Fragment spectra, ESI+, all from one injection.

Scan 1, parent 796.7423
(81.0708, 4) [C6H9+]|(83.0865, 4)|(85.1021, 4) [C6H13+]|(95.0865, 8) [C7H11+]|(109.1021, 5) [C8H13+]
(211.2067, 5) [C14H27O+]|(239.2377, 7)|(523.4741, 100)|(551.5055, 56)
ID: Lipid: TG 46:0 (C49H94O6, [M+NH4]+). Only the total of carbons and double bonds is known. RT 1012 s. Energy setting: 25.

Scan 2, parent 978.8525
(81.0708, 11) [C6H9+]|(83.0865, 7) [C6H11+]|(95.0864, 14) [C7H11+]|(97.1022, 7) [C7H13+]|(109.1020, 9) [C8H13+]
(293.2279, 7) [C22H29+]|(311.2379, 8)|(633.5845, 100) [C41H77O4+]|(649.5222, 17) [C43H69O4+]|(679.5689, 14) [C45H75O4+]
ID: Likely formula C63H108O6 ([M+NH4]+, ion C63H112NO6+). Class: Glycerolipids. RT 1031 s. Energy setting: 25.

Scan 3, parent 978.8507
(81.0708, 56) [C6H9+]|(95.0864, 58) [C7H11+]|(109.1020, 36) [C8H13+]|(121.1022, 29) [C9H13+]|(603.5361, 52)
(605.5537, 100) [C39H73O4+]|(631.5698, 64) [C41H75O4+]|(657.5834, 39)|(677.5533, 53) [C45H73O4+]|(679.5698, 51) [C45H75O4+]
ID: Composition C63H112NO6+; not identified further. Class: Glycerolipids. RT 1023 s. Energy setting: 25.

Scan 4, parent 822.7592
(81.0708, 6) [C6H9+]|(83.0864, 6) [C6H11+]|(95.0864, 9) [C7H11+]|(109.1020, 6) [C8H13+]|(239.2379, 8)
(313.2744, 4)|(523.4744, 13) [C33H63O4+]|(549.4899, 100)|(551.5053, 53)|(577.5220, 13) [C37H69O4+]
ID: Lipid: TG 48:1 (C51H96O6, [M+NH4]+). RT 1011 s. Energy setting: 25.

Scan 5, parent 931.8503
(81.0708, 48) [C6H9+]|(95.0863, 49) [C7H11+]|(579.5284, 49)|(606.5549, 45)|(607.5581, 63)
(629.5464, 63)|(630.5532, 85) [C40H72NO4+]|(631.5609, 100) [C40H73NO4+•]|(632.5657, 77) [C40H74NO4+]|(657.5742, 38) [C42H75NO4+•]
ID: Composition C58H111N2O6+; not identified further. This ion alone may not settle the call. RT 1032 s. Energy setting: 25.

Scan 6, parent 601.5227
(81.0708, 16) [C6H9+]|(83.0865, 7) [C6H11+]|(95.0864, 17) [C7H11+]|(97.1021, 6) [C7H13+]|(109.1020, 10) [C8H13+]
(121.1018, 8) [C9H13+]|(123.1175, 6) [C9H15+]|(135.1176, 7) [C10H15+]|(263.2380, 6)|(601.5215, 100) [precursor]
ID: Likely formula C39H70O5 ([M+H-H2O]+, ion C39H69O4+). RT 1028 s. Energy setting: 25.

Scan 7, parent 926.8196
(81.0710, 14) [C6H9+]|(95.0863, 16) [C7H11+]|(203.1801, 30)|(269.2274, 23)|(287.2388, 16) [C20H31O+]
(339.2909, 22) [C21H39O3+]|(341.3066, 25) [C21H41O3+]|(605.5532, 100) [C39H73O4+]|(625.5222, 24) [C41H69O4+]|(627.5371, 32)
ID: Lipid: TG 56:5 (C59H104O6, [M+NH4]+). RT 1025 s. Energy setting: 25.

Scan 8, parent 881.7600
(95.0864, 1) [C7H11+]|(97.9704, 3)|(577.5213, 6) [C35H70NaO4+]|(579.5343, 2)|(580.5411, 3)
(599.5036, 9) [C37H68NaO4+]|(603.5378, 3)|(608.5727, 1)|(625.5196, 7) [C39H70NaO4+]|(881.7593, 100) [precursor]
ID: Likely formula C55H102O6 ([M+Na]+, ion C55H102NaO6+). Class: Glycerolipids. RT 1032 s. Energy setting: 25.

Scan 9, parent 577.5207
(81.0708, 12) [C6H9+]|(83.0864, 12) [C6H11+]|(85.1022, 6) [C6H13+]|(95.0864, 17) [C7H11+]|(97.1020, 9) [C7H13+]
(109.1021, 11) [C8H13+]|(135.1178, 6) [C10H15+]|(239.2378, 7)|(265.2536, 8)|(577.5210, 100) [precursor]
ID: Composition C37H69O4+; not identified further. Class: Glycerolipids. RT 1020 s. Energy setting: 25.

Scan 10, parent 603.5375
(81.0708, 15) [C6H9+]|(83.0864, 11) [C6H11+]|(95.0864, 17) [C7H11+]|(97.1021, 9) [C7H13+]|(109.1020, 11) [C8H13+]
(121.1019, 8) [C9H13+]|(123.1176, 5) [C9H15+]|(135.1175, 8) [C10H15+]|(265.2535, 9)|(603.5367, 100) [precursor]
ID: Composition C39H71O4+; not identified further. Class: Glycerolipids. RT 1029 s. Energy setting: 25.

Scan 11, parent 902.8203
(81.0708, 13) [C6H9+]|(95.0864, 15) [C7H11+]|(109.1021, 11) [C8H13+]|(265.2535, 9)|(575.5047, 12)
(577.5217, 25) [C37H69O4+]|(601.5220, 48) [C39H69O4+]|(603.5374, 100) [C39H71O4+]|(605.5533, 48) [C39H73O4+]|(629.5525, 31)
ID: [M+NH4]+ of TG 54:3, C57H104O6 (rule-based lipid annotation). RT 1029 s. Energy setting: 25.

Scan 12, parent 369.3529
(81.0708, 11) [C6H9+]|(95.0862, 12) [C7H11+]|(109.1018, 13) [C8H13+]|(135.1178, 16) [C10H15+]|(147.1175, 19) [C11H15+]
(149.1335, 13) [C11H17+]|(161.1332, 26) [C12H17+]|(175.1492, 11) [C13H19+]|(215.1809, 9) [C16H23+]|(369.3530, 100) [precursor]
ID: Composition C27H45+; not identified further. Class: Steroids and steroid derivatives. RT 1021 s. Energy setting: 25.

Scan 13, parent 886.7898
(81.0708, 34) [C6H9+]|(95.0864, 42) [C7H11+]|(109.1021, 26) [C8H13+]|(577.5218, 31) [C37H69O4+]|(587.5056, 90)
(589.5215, 78)|(591.5377, 100) [C38H71O4+]|(599.5064, 67) [C39H67O4+]|(601.5214, 40)|(613.5209, 50)
ID: triacylglycerol; TG 53:4; C56H100O6; [M+NH4]+. RT 1006 s. Energy setting: 25.

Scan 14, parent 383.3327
(81.0708, 3) [C6H9+]|(95.0862, 1) [C7H11+]|(109.1016, 1) [C8H13+]|(157.1022, 1) [C12H13+]|(175.1123, 1) [C12H15O+]
(247.2437, 1) [C18H31+]|(365.3236, 1) [C27H41+]|(383.3320, 100) [precursor]
ID: Composition C27H43O+; not identified further. Class: Steroids and steroid derivatives. RT 1010 s. Energy setting: 25.

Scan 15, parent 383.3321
(81.0709, 3) [C6H9+]|(95.0863, 1) [C7H11+]|(107.0496, 1) [C7H7O+]|(157.1015, 1)|(163.1486, 1) [C12H19+]
(247.2425, 1)|(365.3219, 1) [C27H41+]|(383.3320, 100) [precursor]
ID: Composition C27H43O+; not identified further. Class: Steroids and steroid derivatives. RT 1017 s. Energy setting: 25.

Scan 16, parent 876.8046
(81.0708, 9) [C6H9+]|(83.0865, 11) [C6H11+]|(95.0864, 14) [C7H11+]|(109.1021, 8) [C8H13+]|(135.1175, 6) [C10H15+]
(265.2531, 10)|(577.5212, 100)|(578.5244, 57)|(603.5377, 52) [C39H71O4+]|(604.5409, 34)
ID: [M+NH4]+ of TG 52:2, C55H102O6 (rule-based lipid annotation). RT 1027 s. Energy setting: 25.

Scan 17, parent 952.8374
(81.0708, 12) [C6H9+]|(95.0865, 13) [C7H11+]|(97.1021, 7) [C7H13+]|(109.1021, 9) [C8H13+]|(295.2434, 9) [C22H31+]
(313.2529, 10)|(341.3073, 7) [C21H41O3+]|(605.5531, 100) [C39H73O4+]|(651.5383, 23) [C43H71O4+]|(653.5530, 20)
ID: [M+NH4]+ of TG 58:6, C61H106O6 (rule-based lipid annotation). RT 1027 s. Energy setting: 25.

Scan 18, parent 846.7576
(81.0709, 20) [C6H9+]|(95.0864, 24) [C7H11+]|(109.1019, 13) [C8H13+]|(547.4739, 32)|(549.4896, 68)
(551.5057, 17) [C35H67O4+]|(573.4901, 100)|(575.5055, 86)|(577.5215, 25) [C37H69O4+]|(579.5369, 30)
ID: Level 3: TG 50:3 | C53H96O6 | [M+NH4]+. RT 1005 s. Energy setting: 25.

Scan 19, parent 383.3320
(81.0708, 3) [C6H9+]|(95.0862, 1) [C7H11+]|(109.1019, 1) [C8H13+]|(157.1020, 1) [C12H13+]|(175.1121, 1)
(247.2416, 1)|(365.3227, 1) [C27H41+]|(383.3320, 100) [precursor]
ID: Composition C27H43O+; not identified further. Class: Steroids and steroid derivatives. RT 1032 s. Energy setting: 25.

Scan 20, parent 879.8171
(81.0708, 14) [C6H9+]|(95.0864, 16) [C7H11+]|(109.1020, 11) [C8H13+]|(577.5207, 19) [C32H69N2O6+]|(578.5247, 61)
(579.5281, 100)|(580.5315, 73)|(604.5405, 28)|(605.5442, 57) [C38H71NO4+•]|(606.5482, 49) [C38H72NO4+]
ID: Composition C54H107N2O6+; not identified further. This ion alone may not settle the call. RT 1022 s. Energy setting: 25.

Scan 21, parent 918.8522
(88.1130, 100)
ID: Composition C58H112NO6+; not identified further. RT 1012 s. Energy setting: 25.

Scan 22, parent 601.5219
(81.0708, 15) [C6H9+]|(83.0865, 7) [C6H11+]|(93.0708, 5) [C7H9+]|(95.0864, 17) [C7H11+]|(97.1021, 6) [C7H13+]
(109.1021, 11) [C8H13+]|(121.1019, 8) [C9H13+]|(123.1177, 6) [C9H15+]|(135.1175, 7) [C10H15+]|(601.5214, 100) [precursor]
ID: Composition C39H69O4+; not identified further. Class: Glycerolipids. RT 1014 s. Energy setting: 25.

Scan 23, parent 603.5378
(81.0708, 13) [C6H9+]|(83.0865, 13) [C6H11+]|(95.0864, 18) [C7H11+]|(97.1021, 10) [C7H13+]|(109.1020, 10) [C8H13+]
(121.1020, 11) [C9H13+]|(135.1175, 11) [C10H15+]|(247.2431, 6)|(265.2537, 14)|(603.5367, 100) [precursor]
ID: Likely formula C39H72O5 ([M+H-H2O]+, ion C39H71O4+). RT 1006 s. Energy setting: 25.

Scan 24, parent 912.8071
(81.0709, 59) [C6H9+]|(95.0864, 67) [C7H11+]|(109.1020, 43) [C8H13+]|(339.2911, 42) [C21H39O3+]|(563.5052, 82)
(577.5217, 100) [C37H69O4+]|(591.5373, 60) [C38H71O4+]|(613.5205, 90)|(625.5210, 43)|(639.5378, 98) [C42H71O4+]
ID: [M+NH4]+ of TG 55:5, C58H102O6 (rule-based lipid annotation). RT 1008 s. Energy setting: 25.

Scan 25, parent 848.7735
(81.0708, 9) [C6H9+]|(83.0865, 6) [C6H11+]|(95.0864, 11) [C7H11+]|(109.1019, 7) [C8H13+]|(123.1175, 5) [C9H15+]
(239.2378, 7)|(549.4894, 40)|(551.5054, 31)|(575.5051, 100)|(577.5209, 42)
ID: Lipid: TG 50:2 (C53H98O6, [M+NH4]+). Sum composition; the individual chains are not resolved. RT 1018 s. Energy setting: 25.

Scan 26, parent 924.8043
(81.0708, 10) [C6H9+]|(83.0865, 8) [C6H11+]|(95.0865, 15) [C7H11+]|(109.1020, 8) [C8H13+]|(121.1019, 7) [C9H13+]
(265.2536, 6)|(295.2428, 7)|(577.5212, 100)|(625.5215, 18)|(651.5376, 24) [C43H71O4+]
ID: Lipid: TG 56:6 (C59H102O6, [M+NH4]+). RT 1010 s. Energy setting: 25.

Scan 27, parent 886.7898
(81.0708, 16) [C6H9+]|(95.0864, 22) [C7H11+]|(203.1801, 20) [C15H23+]|(313.2749, 17)|(327.2907, 16)
(565.5211, 100)|(577.5218, 16) [C37H69O4+]|(599.5042, 20)|(613.5217, 23) [C40H69O4+]|(886.7917, 22) [precursor]
ID: [M+NH4]+ of TG 53:4, C56H100O6 (rule-based lipid annotation). RT 1014 s. Energy setting: 25.

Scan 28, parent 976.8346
(81.0708, 20) [C6H9+]|(83.0865, 14) [C6H11+]|(95.0864, 26) [C7H11+]|(109.1020, 17) [C8H13+]|(121.1019, 15) [C9H13+]
(135.1176, 13) [C10H15+]|(629.5534, 31) [C41H73O4+]|(631.5690, 100) [C41H75O4+]|(649.5220, 30) [C43H69O4+]|(677.5539, 23) [C45H73O4+]
ID: triacylglycerol; TG 60:8; C63H106O6; [M+NH4]+. RT 1011 s. Energy setting: 25.

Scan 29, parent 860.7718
(81.0708, 31) [C6H9+]|(95.0864, 41) [C7H11+]|(561.4904, 61) [C36H65O4+]|(563.5049, 76)|(565.5210, 44)
(573.4904, 28) [C37H65O4+]|(575.5061, 62) [C37H67O4+]|(577.5200, 53)|(587.5060, 100) [C38H67O4+]|(601.5211, 26)
ID: Lipid: TG 51:3 (C54H98O6, [M+NH4]+). RT 1006 s. Energy setting: 25.

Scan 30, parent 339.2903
(81.0708, 10) [C6H9+]|(83.0865, 9) [C6H11+]|(95.0864, 12) [C7H11+]|(97.1020, 8) [C7H13+]|(109.1020, 7) [C8H13+]
(121.1020, 8) [C9H13+]|(135.1175, 7) [C10H15+]|(149.1331, 4) [C11H17+]|(265.2532, 4)|(339.2906, 100) [precursor]
ID: Composition C21H39O3+; not identified further. Class: Glycerolipids. May be an in-source fragment. RT 1024 s. Energy setting: 25.

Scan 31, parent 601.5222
(81.0708, 16) [C6H9+]|(83.0865, 8) [C6H11+]|(95.0864, 18) [C7H11+]|(109.1020, 11) [C8H13+]|(121.1020, 8) [C9H13+]
(123.1176, 7) [C9H15+]|(135.1175, 8) [C10H15+]|(263.2379, 6)|(265.2536, 7)|(601.5213, 100) [precursor]
ID: Likely formula C39H70O5 ([M+H-H2O]+, ion C39H69O4+). Class: Glycerolipids. RT 1007 s. Energy setting: 25.

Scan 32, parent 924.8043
(81.0707, 36) [C6H9+]|(95.0865, 47) [C7H11+]|(109.1019, 29) [C8H13+]|(339.2897, 23)|(577.5218, 100) [C37H69O4+]
(579.5364, 100)|(603.5383, 58) [C39H71O4+]|(623.5054, 25)|(625.5214, 63)|(651.5379, 72) [C43H71O4+]
ID: triacylglycerol; TG 56:6; C59H102O6; [M+NH4]+. RT 1019 s. Energy setting: 25.

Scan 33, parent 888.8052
(81.0708, 11) [C6H9+]|(83.0865, 7) [C6H11+]|(95.0864, 14) [C7H11+]|(97.1021, 7) [C7H13+]|(109.1020, 9) [C8H13+]
(265.2537, 8)|(589.5215, 100)|(591.5374, 49) [C38H71O4+]|(601.5215, 53)|(603.5373, 24) [C39H71O4+]
ID: Level 3: TG 53:3 | C56H102O6 | [M+NH4]+. RT 1013 s. Energy setting: 25.

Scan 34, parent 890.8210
(81.0708, 6) [C6H9+]|(83.0865, 5) [C6H11+]|(95.0864, 8) [C7H11+]|(97.1021, 5) [C7H13+]|(109.1020, 5) [C8H13+]
(121.1020, 3)|(135.1175, 3)|(265.2536, 8)|(591.5370, 100)|(603.5369, 54)
ID: [M+NH4]+ of TG 53:2, C56H104O6 (rule-based lipid annotation). Sum composition; the individual chains are not resolved. RT 1029 s. Energy setting: 25.

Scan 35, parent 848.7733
(81.0708, 10) [C6H9+]|(83.0865, 8) [C6H11+]|(95.0864, 13) [C7H11+]|(97.1020, 7) [C7H13+]|(109.1020, 8) [C8H13+]
(265.2535, 8)|(549.4899, 100)|(575.5054, 77)|(577.5211, 68)|(603.5371, 18)
ID: triacylglycerol; TG 50:2; C53H98O6; [M+NH4]+. RT 1004 s. Energy setting: 25.

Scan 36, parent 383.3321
(81.0709, 3) [C6H9+]|(95.0863, 1) [C7H11+]|(107.0498, 1) [C7H7O+]|(135.1174, 1) [C10H15+]|(157.1018, 1) [C12H13+]
(247.2427, 1)|(365.3221, 1) [C27H41+]|(383.3320, 100) [precursor]
ID: Composition C27H43O+; not identified further. RT 1025 s. Energy setting: 25.

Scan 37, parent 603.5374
(81.0708, 13) [C6H9+]|(83.0865, 13) [C6H11+]|(95.0864, 18) [C7H11+]|(97.1021, 12) [C7H13+]|(109.1021, 11) [C8H13+]
(121.1019, 10) [C9H13+]|(135.1175, 11) [C10H15+]|(149.1331, 6) [C11H17+]|(265.2536, 14)|(603.5369, 100) [precursor]
ID: Composition C39H71O4+; not identified further. Class: Glycerolipids. RT 1023 s. Energy setting: 25.

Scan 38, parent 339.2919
(81.0710, 10) [C6H9+]|(83.0863, 11) [C6H11+]|(95.0865, 13) [C7H11+]|(97.1020, 12) [C7H13+]|(107.0864, 5) [C8H11+]
(109.1020, 10) [C8H13+]|(121.1020, 9) [C9H13+]|(135.1178, 10) [C10H15+]|(279.2337, 7) [C18H31O2+]|(339.2906, 100) [precursor]
ID: Composition C21H39O3+; not identified further. Class: Glycerolipids. RT 1010 s. Energy setting: 25.

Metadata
Sample origin: Mus musculus
Mass spectrometer: Thermo Q Exactive Plus Orbitrap
Treatment: high-fat diet
Material: liver
Time: 16 weeks
Method: positive mode, reversed phase C18
Genotype: LBP overexpression knock-in (LBP KI/KI)
This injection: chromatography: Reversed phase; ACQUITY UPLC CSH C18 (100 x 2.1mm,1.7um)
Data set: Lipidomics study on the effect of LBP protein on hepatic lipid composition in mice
